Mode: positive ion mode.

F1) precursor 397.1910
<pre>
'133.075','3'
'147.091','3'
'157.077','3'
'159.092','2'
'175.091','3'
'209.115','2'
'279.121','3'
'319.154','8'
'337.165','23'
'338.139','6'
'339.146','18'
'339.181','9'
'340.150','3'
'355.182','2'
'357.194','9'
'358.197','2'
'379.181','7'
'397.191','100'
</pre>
Level 4: C19H21FN8O | [M+H]+. Observed at 3.6 min.
Fragment ions: 397.191: C19H22FN8O+ (precursor) | 339.181: C17H21N7O+• | 339.146: C16H16FN8+ (C3H6O lost) | 338.139: C16H15FN8+• | 337.165: C17H19N7O+• | 319.154: C17H17N7+• | 209.115: C8H13N6O+ | 175.091: C12H12F+ | 157.077: C7H10FN2O+

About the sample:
Source: Sarcophyton glaucum
Acquired on: maXis
Study design: Soft coral Sarcophyton colonies were collected at many reef sites and extracted for untargeted LC-MS/MS metabolomics. The design allows comparison of chemistry between two species and between genetic clades of S. glaucum.
Method: C18 reverse phase, ESI positive, maXis
Genotype: clade F
Extract: dichloromethane-methanol (1:1)
Latitude and longitude as deposited: 7.54 N, 134.47 E
Material: soft coral tissue, dried
Study: Sarcophyton coral samples from Palau
